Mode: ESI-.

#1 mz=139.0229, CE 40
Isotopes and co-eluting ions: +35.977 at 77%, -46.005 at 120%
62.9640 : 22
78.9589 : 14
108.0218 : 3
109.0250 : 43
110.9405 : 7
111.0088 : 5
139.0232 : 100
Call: Unknown. Retention 747 s.

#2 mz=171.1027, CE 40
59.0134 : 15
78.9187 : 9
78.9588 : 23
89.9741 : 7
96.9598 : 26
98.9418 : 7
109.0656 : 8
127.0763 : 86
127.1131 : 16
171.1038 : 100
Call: Ion formula C9H15O3-; adduct and structure open. Estimated probability 0.99. Retention 747 s.
Assigned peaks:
  m/z 59.0134 C2H3O2- loss of C7H12O
  m/z 109.0656 C7H9O- loss of C2H6O2
  m/z 127.0763 C7H11O2- loss of C2H4O
  m/z 127.1131 C8H15O- loss of CO2
  m/z 171.1038 C9H15O3- precursor

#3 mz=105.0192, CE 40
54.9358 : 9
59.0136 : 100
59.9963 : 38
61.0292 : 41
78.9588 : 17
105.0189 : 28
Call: Ion formula C3H5O4-; adduct and structure open. Estimated probability 1.00. Retention 748 s.
Assigned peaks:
  m/z 59.0136 C2H3O2- loss of CH2O2
  m/z 61.0292 C2H5O2- loss of CO2
  m/z 105.0189 C3H5O4- precursor

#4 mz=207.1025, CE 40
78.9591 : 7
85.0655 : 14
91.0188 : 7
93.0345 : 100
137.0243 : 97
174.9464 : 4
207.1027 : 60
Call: Likely formula C12H16O3 ([M-H]-, ion C12H15O3-). Likely class: Benzene and substituted derivatives. Estimated probability 1.00. Retention 748 s.
Assigned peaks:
  m/z 85.0655 C5H9O- loss of C7H6O2
  m/z 93.0345 C6H5O- loss of C6H10O2
  m/z 137.0243 C7H5O3- loss of C5H10
  m/z 207.1027 C12H15O3- precursor
Possible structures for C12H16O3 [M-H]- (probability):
  Isoamyl salicylate, CC(C)CCOC(=O)c1ccccc1O 0.32
  Amyl salicylate, CCCCCOC(=O)c1ccccc1O 0.21
  2-methylbutyl 2-hydroxybenzoate, CCC(C)COC(=O)c1ccccc1O 0.04
  none of these 0.43

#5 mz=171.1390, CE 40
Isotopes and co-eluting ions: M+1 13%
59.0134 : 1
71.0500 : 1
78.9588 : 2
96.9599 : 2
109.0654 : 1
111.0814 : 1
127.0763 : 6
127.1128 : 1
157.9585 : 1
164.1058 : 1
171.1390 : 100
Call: Likely formula C10H20O2 ([M-H]-, ion C10H19O2-). Estimated probability 0.96. Retention 749 s.
Assigned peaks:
  m/z 59.0134 C2H3O2- loss of C8H16
  m/z 71.0500 C4H7O- loss of C6H12O
  m/z 109.0654 C7H9O- loss of C3H10O
  m/z 111.0814 C7H11O- loss of C3H8O
  m/z 127.0763 C7H11O2- loss of C3H8
  m/z 127.1128 C8H15O- loss of C2H4O
  m/z 171.1390 C10H19O2- precursor

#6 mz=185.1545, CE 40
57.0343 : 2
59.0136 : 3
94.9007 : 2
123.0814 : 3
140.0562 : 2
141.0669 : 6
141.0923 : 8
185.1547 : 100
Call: Likely formula C11H22O2 ([M-H]-, ion C11H21O2-). Estimated probability 0.94. Retention 750 s.
Assigned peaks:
  m/z 57.0343 C3H5O- loss of C8H16O
  m/z 59.0136 C2H3O2- loss of C9H18
  m/z 123.0814 C8H11O- loss of C3H10O
  m/z 141.0923 C8H13O2- loss of C3H8
  m/z 185.1547 C11H21O2- precursor

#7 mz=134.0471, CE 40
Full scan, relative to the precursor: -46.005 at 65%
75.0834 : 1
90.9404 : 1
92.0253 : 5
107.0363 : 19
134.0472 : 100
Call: Ion formula C5H4N5-; adduct and structure open. Estimated probability 1.00. Retention 750 s.
Assigned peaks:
  m/z 92.0253 C4H2N3- loss of CH2N2
  m/z 107.0363 C4H3N4- loss of HCN
  m/z 134.0472 C5H4N5- precursor

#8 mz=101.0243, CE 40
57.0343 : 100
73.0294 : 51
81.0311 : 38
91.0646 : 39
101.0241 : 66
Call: Ion formula C4H5O3-; adduct and structure open. Estimated probability 1.00. Retention 751 s.
Assigned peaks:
  m/z 57.0343 C3H5O- loss of CO2
  m/z 73.0294 C3H5O2- loss of CO
  m/z 101.0241 C4H5O3- precursor

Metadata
Acquired on: Thermo Q Exactive HF-X Orbitrap
Run type: pooled QC
Method: data-dependent MS/MS, negative mode
Sample: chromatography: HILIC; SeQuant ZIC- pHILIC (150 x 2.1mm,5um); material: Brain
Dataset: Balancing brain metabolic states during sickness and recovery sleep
